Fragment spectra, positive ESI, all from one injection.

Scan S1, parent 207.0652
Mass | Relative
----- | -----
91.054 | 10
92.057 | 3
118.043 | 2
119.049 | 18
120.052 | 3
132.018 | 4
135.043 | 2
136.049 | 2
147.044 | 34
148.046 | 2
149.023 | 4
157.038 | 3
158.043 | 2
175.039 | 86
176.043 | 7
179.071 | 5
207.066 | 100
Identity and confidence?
Composition C11H11O4+; not identified further. Likely class: Cinnamic acids and derivatives. It comes off at 2.7 min.
Annotated peaks: 91.054 C7H7+ | 119.049 C8H7O+ (C3H4O3 lost) | 147.044 C9H7O2+ (C2H4O2 lost) | 149.023 C8H5O3+ (C3H6O lost) | 175.039 C10H7O3+ (CH4O lost) | 179.071 C10H11O3+ (CO lost) | 207.066 precursor

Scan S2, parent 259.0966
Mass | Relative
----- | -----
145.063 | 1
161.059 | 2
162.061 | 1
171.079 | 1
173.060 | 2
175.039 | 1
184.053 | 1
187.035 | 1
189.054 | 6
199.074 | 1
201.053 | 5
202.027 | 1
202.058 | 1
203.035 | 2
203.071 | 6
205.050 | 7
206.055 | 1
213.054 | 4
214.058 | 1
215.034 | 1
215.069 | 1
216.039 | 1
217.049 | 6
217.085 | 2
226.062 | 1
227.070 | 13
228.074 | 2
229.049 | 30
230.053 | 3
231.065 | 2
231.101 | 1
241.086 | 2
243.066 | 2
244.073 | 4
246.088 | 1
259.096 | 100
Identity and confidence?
Composition C15H15O4+; not identified further. It comes off at 3.9 min.
Annotated peaks: 161.059 C10H9O2+ (C5H6O2 lost) | 173.060 C11H9O2+ (C4H6O2 lost) | 189.054 C11H9O3+ (C4H6O lost) | 205.050 C11H9O4+ (C4H6 lost) | 213.054 C13H9O3+ (C2H6O lost) | 217.049 C12H9O4+ (C3H6 lost) | 217.085 C13H13O3+ (C2H2O lost) | 227.070 C14H11O3+ (CH4O lost) | 229.049 C13H9O4+ (C2H6 lost) | 231.065 C13H11O4+ (C2H4 lost) | 241.086 C15H13O3+ (H2O lost) | 243.066 C14H11O4+ (CH4 lost) | 244.073 C14H12O4+• | 259.096 precursor

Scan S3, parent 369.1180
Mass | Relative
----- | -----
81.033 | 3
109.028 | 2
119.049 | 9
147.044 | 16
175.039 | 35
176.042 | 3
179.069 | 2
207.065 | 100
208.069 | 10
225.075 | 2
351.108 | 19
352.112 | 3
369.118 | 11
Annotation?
Composition C17H21O9+; not identified further. It comes off at 2.8 min.
Annotated peaks: 119.049 C8H7O+ | 147.044 C9H7O2+ | 175.039 C10H7O3+ | 207.065 C11H11O4+ | 351.108 C17H19O8+ (H2O lost) | 369.118 precursor

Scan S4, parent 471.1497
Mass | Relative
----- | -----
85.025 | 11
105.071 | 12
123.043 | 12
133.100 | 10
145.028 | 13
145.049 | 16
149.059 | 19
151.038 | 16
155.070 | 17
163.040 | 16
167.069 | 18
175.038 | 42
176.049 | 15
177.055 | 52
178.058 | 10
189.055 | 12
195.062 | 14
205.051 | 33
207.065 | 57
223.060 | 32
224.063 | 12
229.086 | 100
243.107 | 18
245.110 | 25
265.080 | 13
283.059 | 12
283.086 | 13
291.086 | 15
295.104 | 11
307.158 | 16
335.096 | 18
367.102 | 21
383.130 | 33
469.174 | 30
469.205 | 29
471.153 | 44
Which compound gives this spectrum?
Composition C21H27O12+; not identified further. It comes off at 3.1 min.
Annotated peaks: 105.071 C8H9+ | 123.043 C7H7O2+ | 145.028 C9H5O2+ | 145.049 C6H9O4+ | 149.059 C9H9O2+ | 151.038 C8H7O3+ | 155.070 C8H11O3+ | 175.038 C10H7O3+ | 177.055 C10H9O3+ | 189.055 C11H9O3+ | 207.065 C11H11O4+ | 223.060 C11H11O5+ | 229.086 C14H13O3+ | 243.107 C8H19O8+ | 291.086 C15H15O6+ | 367.102 C17H19O9+ | 471.153 precursor

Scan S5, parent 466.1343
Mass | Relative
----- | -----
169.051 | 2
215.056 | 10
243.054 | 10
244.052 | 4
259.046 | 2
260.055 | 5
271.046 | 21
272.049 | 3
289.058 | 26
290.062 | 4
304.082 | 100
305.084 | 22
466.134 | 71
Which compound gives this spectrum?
Ion C21H24NO11+, likely [M+H]+ of C21H23NO11; structure open. It comes off at 3.2 min.
Annotated peaks: 215.056 C12H9NO3+• | 260.055 C13H10NO5+ | 271.046 C14H9NO5+• | 289.058 C14H11NO6+• | 304.082 C15H14NO6+ | 466.134 precursor

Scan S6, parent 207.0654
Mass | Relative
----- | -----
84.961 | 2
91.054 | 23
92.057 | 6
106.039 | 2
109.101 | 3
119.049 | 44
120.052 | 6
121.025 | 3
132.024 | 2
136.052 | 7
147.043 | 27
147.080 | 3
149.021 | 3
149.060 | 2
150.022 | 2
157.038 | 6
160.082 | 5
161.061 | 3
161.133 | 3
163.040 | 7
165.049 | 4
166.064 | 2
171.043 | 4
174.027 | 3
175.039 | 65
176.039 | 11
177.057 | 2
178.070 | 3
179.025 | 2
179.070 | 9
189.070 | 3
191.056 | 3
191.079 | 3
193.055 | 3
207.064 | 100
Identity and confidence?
Sinapic acid, COc1cc(C=CC(=O)O)cc(OC)c1O or a close isomer (C11H12O5, [M+H-H2O]+). It comes off at 3.3 min.
Possible structures for C11H12O5 [M+H-H2O]+ (probability): Sinapic acid, COc1cc(C=CC(=O)O)cc(OC)c1O (40%) | not listed (60%)
Annotated peaks: 91.054 C7H7+ | 119.049 C8H7O+ (C3H4O3 lost) | 136.052 C8H8O2+• | 147.043 C9H7O2+ (C2H4O2 lost) | 171.043 C11H7O2+ (2 H2O lost) | 175.039 C10H7O3+ (CH4O lost) | 179.070 C10H11O3+ (CO lost) | 207.064 precursor

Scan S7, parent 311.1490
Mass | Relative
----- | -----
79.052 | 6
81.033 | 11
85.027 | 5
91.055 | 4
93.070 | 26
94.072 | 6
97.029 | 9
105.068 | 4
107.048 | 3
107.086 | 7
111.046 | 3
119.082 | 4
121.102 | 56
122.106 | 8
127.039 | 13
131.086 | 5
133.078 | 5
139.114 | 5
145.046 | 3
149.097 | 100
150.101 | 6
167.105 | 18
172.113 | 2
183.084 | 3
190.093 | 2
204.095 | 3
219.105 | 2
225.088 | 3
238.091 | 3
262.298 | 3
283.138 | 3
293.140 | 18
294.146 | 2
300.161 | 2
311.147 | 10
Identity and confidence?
Composition C16H23O6+; not identified further. It comes off at 3.1 min.
Annotated peaks: 81.033 C5H5O+ | 91.055 C7H7+ | 93.070 C7H9+ | 97.029 C5H5O2+ | 107.086 C8H11+ | 121.102 C9H13+ | 127.039 C6H7O3+ | 131.086 C10H11+ | 149.097 C10H13O+ | 311.147 precursor

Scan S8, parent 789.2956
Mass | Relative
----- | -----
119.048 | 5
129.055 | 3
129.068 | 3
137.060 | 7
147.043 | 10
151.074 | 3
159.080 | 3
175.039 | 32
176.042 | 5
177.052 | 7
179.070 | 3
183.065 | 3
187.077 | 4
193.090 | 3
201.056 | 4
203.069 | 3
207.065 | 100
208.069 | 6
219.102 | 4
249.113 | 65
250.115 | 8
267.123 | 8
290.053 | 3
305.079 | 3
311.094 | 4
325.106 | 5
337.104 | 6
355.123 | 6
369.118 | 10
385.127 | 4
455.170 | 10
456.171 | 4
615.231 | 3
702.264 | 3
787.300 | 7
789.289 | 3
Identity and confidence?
Ion C39H49O17+, likely [M+H]+ of C39H48O17; structure open. Likely class: Lignan glycosides. It comes off at 3.4 min.
Possible structures for C39H48O17 [M+H]+ (probability): COc1cc(C=CC(=O)OCC2OC(OCC3C(CO)Cc4cc(OC)c(O)c(OC)c4C3c3cc(OC)c(O)c(OC)c3)C(O)C(O)C2O)cc(OC)c1O (48%) | COc1cc(C=CC(=O)OCC2OC(OCC3C(Cc4cc(OC)c(O)c(OC)c4)COC3c3cc(OC)c(O)c(OC)c3)C(O)C(O)C2O)cc(OC)c1O (6%) | COc1cc(C=CC(=O)OCC2OC(OCC3C(OC)Cc4cc(OC)c(O)c(OC)c4C3c3cc(OC)c(O)c(OC)c3)C(O)C(O)C2O)cc(OC)c1O (6%) | not listed (40%)
Annotated peaks: 137.060 C8H9O2+ | 175.039 C10H7O3+ | 207.065 C11H11O4+ | 249.113 C14H17O4+ | 267.123 C14H19O5+ | 355.123 C13H23O11+ | 369.118 C17H21O9+ | 455.170 C25H27O8+ | 789.289 precursor

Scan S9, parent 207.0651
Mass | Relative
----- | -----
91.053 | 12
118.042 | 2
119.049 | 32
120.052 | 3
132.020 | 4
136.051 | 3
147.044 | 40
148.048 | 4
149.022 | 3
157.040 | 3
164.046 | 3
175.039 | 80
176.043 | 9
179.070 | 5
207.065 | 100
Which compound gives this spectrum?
Composition C11H11O4+; not identified further. It comes off at 2.7 min.
Annotated peaks: 91.053 C7H7+ | 119.049 C8H7O+ (C3H4O3 lost) | 147.044 C9H7O2+ (C2H4O2 lost) | 149.022 C8H5O3+ (C3H6O lost) | 175.039 C10H7O3+ (CH4O lost) | 179.070 C10H11O3+ (CO lost) | 207.065 precursor

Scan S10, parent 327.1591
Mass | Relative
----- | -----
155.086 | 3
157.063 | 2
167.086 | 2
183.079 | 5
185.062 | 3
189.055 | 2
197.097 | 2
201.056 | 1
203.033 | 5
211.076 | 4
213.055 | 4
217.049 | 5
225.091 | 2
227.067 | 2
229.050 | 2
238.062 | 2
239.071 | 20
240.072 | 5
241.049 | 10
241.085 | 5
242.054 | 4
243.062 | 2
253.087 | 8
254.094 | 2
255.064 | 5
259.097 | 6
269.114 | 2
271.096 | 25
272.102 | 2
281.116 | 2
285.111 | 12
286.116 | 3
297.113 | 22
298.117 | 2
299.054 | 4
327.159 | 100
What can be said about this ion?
Ion C20H23O4+, likely [M+H]+ of C20H22O4; structure open. It comes off at 3.8 min.
Possible structures for C20H22O4 [M+H]+ (probability): Dentatin, C=CC(C)(C)c1c2c(c(OC)c3ccc(=O)oc13)C=CC(C)(C)O2 (29%) | C=CC(C)(C)c1c(OC)c2c(c3ccc(=O)oc13)OC(C)(C)C=C2 (17%) | not listed (54%)
Annotated peaks: 155.086 C12H11+ | 167.086 C13H11+ | 189.055 C11H9O3+ | 203.033 C11H7O4+ | 211.076 C14H11O2+ | 213.055 C13H9O3+ | 217.049 C12H9O4+ | 225.091 C15H13O2+ | 239.071 C15H11O3+ (C5H12O lost) | 241.049 C14H9O4+ (C6H14 lost) | 241.085 C15H13O3+ (C5H10O lost) | 255.064 C15H11O4+ (C5H12 lost) | 259.097 C15H15O4+ (C5H8 lost) | 271.096 C16H15O4+ (C4H8 lost) | 281.116 C18H17O3+ (C2H6O lost) | 285.111 C17H17O4+ (C3H6 lost) | 297.113 C18H17O4+ (C2H6 lost) | 327.159 precursor

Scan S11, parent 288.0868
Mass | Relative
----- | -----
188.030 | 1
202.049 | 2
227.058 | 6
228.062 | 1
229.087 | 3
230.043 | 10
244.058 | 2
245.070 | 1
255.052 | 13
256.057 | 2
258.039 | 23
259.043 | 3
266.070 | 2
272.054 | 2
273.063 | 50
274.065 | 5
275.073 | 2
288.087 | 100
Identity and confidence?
Ion C15H14NO5+, likely [M+H]+ of C15H13NO5; structure open. It comes off at 4.0 min.
Possible structures for C15H13NO5 [M+H]+ (probability): Citrusinine II, COc1c(O)cc(O)c2c(=O)c3cccc(O)c3n(C)c12 (24%) | COc1c(O)cc(OC)c2c(=O)c3cccc(O)c3[nH]c12 (in silico) (5%) | not listed (71%)
Annotated peaks: 227.058 C13H9NO3+• | 229.087 C14H13O3+ (CHNO2 lost) | 255.052 C14H9NO4+• | 258.039 C13H8NO5+ (C2H6 lost) | 273.063 C14H11NO5+• | 288.087 precursor

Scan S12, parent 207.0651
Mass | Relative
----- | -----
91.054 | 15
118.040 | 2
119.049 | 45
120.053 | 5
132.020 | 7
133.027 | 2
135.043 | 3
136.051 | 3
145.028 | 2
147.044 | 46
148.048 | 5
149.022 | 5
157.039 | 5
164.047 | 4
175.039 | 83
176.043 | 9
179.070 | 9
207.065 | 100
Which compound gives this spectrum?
Composition C11H11O4+; not identified further. It comes off at 2.8 min.
Annotated peaks: 91.054 C7H7+ | 119.049 C8H7O+ (C3H4O3 lost) | 147.044 C9H7O2+ (C2H4O2 lost) | 149.022 C8H5O3+ (C3H6O lost) | 175.039 C10H7O3+ (CH4O lost) | 179.070 C10H11O3+ (CO lost) | 207.065 precursor

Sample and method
Source: Citrus sinensis
Instrument: maXis 4G
Preparation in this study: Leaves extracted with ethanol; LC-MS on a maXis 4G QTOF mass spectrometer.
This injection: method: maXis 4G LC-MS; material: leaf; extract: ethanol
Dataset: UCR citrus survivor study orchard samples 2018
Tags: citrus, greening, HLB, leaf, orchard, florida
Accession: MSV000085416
